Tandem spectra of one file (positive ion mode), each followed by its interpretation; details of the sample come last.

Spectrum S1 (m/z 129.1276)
strong (>30%): 69.0703 [C5H9+] 85.0650 [C5H9O+]
medium (5-30%): 55.0548 [C4H7+] 57.0704 [C4H9+] 83.0496 83.0858 [C6H11+] 86.0066 88.9528 106.9631 111.1171 [C8H15+]
Call: Ion C8H17O+, likely [M+H]+ of C8H16O; structure open. Confidence 0.94. tR 139 s.

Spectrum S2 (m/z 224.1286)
strong (>30%): 224.1283 [C12H18NO3+ (precursor)]
medium (5-30%): 126.0552 [C6H8NO2+] 182.1179 [C10H16NO2+]
weak (<5%): 57.0704 [C4H9+] 113.9641 141.9588 155.9753 159.9692 177.9565 200.9727
Call: The ion is C12H18NO3+. Confidence 0.97. tR 155 s.

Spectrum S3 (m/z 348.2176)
strong (>30%): 246.1491 [C15H20NO2+] 348.2177 [C20H30NO4+ (precursor)]
medium (5-30%): 57.0705 [C4H9+] 190.0859 [C11H12NO2+] 247.1530 292.1542 [C16H22NO4+]
weak (<5%): 81.0704 218.0828 264.1239 274.1434 [C16H20NO3+]
Call: The ion is C20H30NO4+. Confidence 0.93. tR 158 s.

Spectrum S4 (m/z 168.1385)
strong (>30%): 112.0758 [C6H10NO+] 168.1385 [C10H18NO+ (precursor)]
medium (5-30%): 57.0704 [C4H9+] 84.9599
weak (<5%): 69.0703 113.0791
Call: The ion is C10H18NO+. Confidence 1.00. tR 172 s.

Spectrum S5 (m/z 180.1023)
strong (>30%): 108.0445 [C6H6NO+] 180.1021 [C10H14NO2+ (precursor)]
medium (5-30%): 56.9653 73.0651 [C4H9O+] 83.0494 [C5H7O+] 162.0915 [C10H12NO+]
weak (<5%): 72.0811 [C4H10N+] 111.9686 136.1122 [C9H14N+] 154.1230
Call: The ion is C10H14NO2+. Confidence 1.00. tR 151 s.

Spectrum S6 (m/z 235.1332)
strong (>30%): 179.0706 [C10H11O3+] 235.1332 [C14H19O3+ (precursor)]
medium (5-30%): 151.0757 [C9H11O2+] 161.0600 [C10H9O2+] 180.0778 [C10H12O3+•] 193.0863 [C11H13O3+] 217.1229 [C14H17O2+]
weak (<5%): 123.0442 [C7H7O2+] 175.0757 177.0914 [C11H13O2+]
Call: The ion is C14H19O3+. Confidence 1.00. tR 142 s.

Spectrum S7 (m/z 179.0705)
strong (>30%): 56.9653 73.0288 [C3H5O2+] 119.0494 [C8H7O+] 119.0857 123.0444 [C7H7O2+] 151.0757 [C9H11O2+] 161.0599 [C10H9O2+] 179.0712 [C10H11O3+ (precursor)]
medium (5-30%): 91.0543 [C7H7+] 121.0649 [C8H9O+]
Call: The ion is C10H11O3+. Confidence 1.00. tR 144 s.

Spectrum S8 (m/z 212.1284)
strong (>30%): 107.0859 [C8H11+] 212.1284 [C11H18NO3+ (precursor)]
medium (5-30%): 69.0704 [C5H9+] 81.0702 [C6H9+] 95.0856 [C7H11+] 121.1017 [C9H13+] 123.0808 [C8H11O+] 123.1170 [C9H15+] 135.1168 [C10H15+] 151.1117 [C10H15O+]
Call: The ion is C11H18NO3+. Confidence 0.93. tR 152 s.

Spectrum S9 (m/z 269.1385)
strong (>30%): 207.1021 [C12H15O3+] 209.1176 [C12H17O3+] 225.1127 [C12H17O4+] 269.1385 [C14H21O5+ (precursor)]
medium (5-30%): 113.0599 [C6H9O2+] 147.0807 [C10H11O+] 165.0913 [C10H13O2+] 181.0863 [C10H13O3+] 224.1048 [C12H16O4+•] 251.1280 [C14H19O4+]
Call: The ion is C14H21O5+. Confidence 1.00. tR 145 s.

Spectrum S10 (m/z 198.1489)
strong (>30%): 81.0702 [C6H9+] 100.0759 [C5H10NO+] 135.1172 [C10H15+] 198.1491 [C11H20NO2+ (precursor)]
medium (5-30%): 69.0703 [C5H9+] 74.9313 107.0858 [C8H11+] 121.1014 [C9H13+] 152.1438 [C10H18N+] 153.1278 [C10H17O+]
Call: The ion is C11H20NO2+. Confidence 0.95. tR 151 s.

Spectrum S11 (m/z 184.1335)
strong (>30%): 139.1119 [C9H15O+] 167.1070 [C10H15O2+]
medium (5-30%): 72.0811 [C4H10N+] 121.1014 [C9H13+] 123.1170 [C9H15+] 125.0963 [C8H13O+] 168.1103
weak (<5%): 97.0650 111.0806 140.1153
Call: The ion is C10H18NO2+. Confidence 1.00. tR 148 s.

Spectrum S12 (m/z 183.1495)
strong (>30%): 72.0812 [C4H10N+] 113.9639
medium (5-30%): 57.0704 [C4H9+] 72.9374 81.0702 [C6H9+] 100.0759 [C5H10NO+] 131.9745 141.9590 156.1386 [C9H18NO+] 159.9696
Call: Ion C10H19N2O+, likely [M+H]+ of C10H18N2O; structure open. Confidence 0.94. tR 160 s.

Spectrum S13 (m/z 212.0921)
strong (>30%): 137.0963 [C9H13O+] 194.0813 [C10H12NO3+]
medium (5-30%): 81.0701 [C6H9+] 109.1013 [C8H13+] 111.0807 [C7H11O+] 121.1013 [C9H13+] 123.1170 149.1327 177.1277 195.1387
Call: Ion C10H14NO4+, likely [M+H]+ of C10H13NO4; structure open. Confidence 0.94. tR 169 s.
Chance of each structure for C10H13NO4 [M+H]+: 6-Maleimidocaproic acid, O=C(O)CCCCCN1C(=O)C=CC1=O, p=36%; 6-(2,5-dioxopyrrol-3-yl)hexanoic acid, O=C(O)CCCCCC1=CC(=O)NC1=O, p=6%; not listed, p=58%

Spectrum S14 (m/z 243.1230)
strong (>30%): 57.0704 [C4H9+] 113.0599 [C6H9O2+] 141.0549 [C7H9O3+] 169.1226 [C10H17O2+] 179.1068 [C11H15O2+] 197.1175 [C11H17O3+]
medium (5-30%): 123.1169 [C9H15+] 133.1013 [C10H13+] 151.1121 [C10H15O+] 243.1229 [C12H19O5+ (precursor)]
Call: Ion C12H19O5+, likely [M+H]+ of C12H18O5; structure open. Confidence 0.87. tR 160 s.

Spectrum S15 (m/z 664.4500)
strong (>30%): 89.0599 [C4H9O2+] 133.0861 [C6H13O3+]
medium (5-30%): 59.0497 [C3H7O+] 87.0443 [C4H7O2+] 101.0599 [C5H9O2+] 103.0757 [C5H11O2+] 147.1018 [C7H15O3+] 177.1126 [C8H17O4+] 191.1286 [C9H19O4+]
weak (<5%): 131.0706
Call: Ion C30H66NO14+, likely [M+NH4]+ of C30H62O14; structure open. Class: Organooxygen compounds. Confidence 0.97. tR 158 s.

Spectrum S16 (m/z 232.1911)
strong (>30%): 172.1699 [C10H22NO+] 232.1912 [C12H26NO3+ (precursor)]
medium (5-30%): 215.1281
weak (<5%): 109.1014 151.1120 [C10H15O+] 169.1222 173.1736
Call: The ion is C12H26NO3+. Class: Carboxylic acids and derivatives. Confidence 0.98. tR 145 s.

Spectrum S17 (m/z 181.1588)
strong (>30%): 56.9654 95.0859 [C7H11+] 107.0856 [C8H11+] 111.9685 121.1011 [C9H13+] 123.0805 [C8H11O+] 126.0552
medium (5-30%): 57.0706 [C4H9+] 93.0702 [C7H9+] 135.1174 [C10H15+]
Call: The ion is C12H21O+. Confidence 1.00. tR 171 s.

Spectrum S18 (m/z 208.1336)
strong (>30%): 180.1386 [C11H18NO+] 208.1336 [C12H18NO2+ (precursor)]
medium (5-30%): 84.9599 102.9704 143.9972 153.0788 [C8H11NO2+•] 165.1151 [C10H15NO+•]
weak (<5%): 125.9864 135.0809 [C9H11O+] 149.0600 [C9H9O2+]
Call: The ion is C12H18NO2+. Another ion of the same compound would help confirm this. Confidence 0.95. tR 140 s.

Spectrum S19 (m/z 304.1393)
strong (>30%): 95.0857 [C7H11+] 123.0806 [C8H11O+] 127.0391 [C6H7O3+] 183.1020 [C10H15O3+]
medium (5-30%): 57.0704 [C4H9+] 147.1170 [C11H15+] 203.1800 209.0809 [C11H13O4+] 227.0918 [C11H15O5+] 285.1236
Call: The ion is C13H22NO7+. Confidence 0.98. tR 152 s.

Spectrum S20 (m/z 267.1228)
strong (>30%): 139.0755 [C8H11O2+] 147.0805 [C10H11O+] 167.0707 [C9H11O3+] 181.0862 [C10H13O3+] 192.0782 [C11H12O3+•] 224.1048 [C12H16O4+•] 225.1125 [C12H17O4+] 267.1228 [C14H19O5+ (precursor)]
medium (5-30%): 139.0392 [C7H7O3+] 207.1021 [C12H15O3+]
Call: Ion C14H19O5+, likely [M+H]+ of C14H18O5; structure open. Confidence 0.96. tR 155 s.

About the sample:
Source given for the study: environmental samples
Mass spectrometer: Q Exactive
Preparation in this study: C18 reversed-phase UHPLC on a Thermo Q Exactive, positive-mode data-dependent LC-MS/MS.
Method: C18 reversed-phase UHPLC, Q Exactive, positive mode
Data set: EMP 500 Metabolomics
Tags: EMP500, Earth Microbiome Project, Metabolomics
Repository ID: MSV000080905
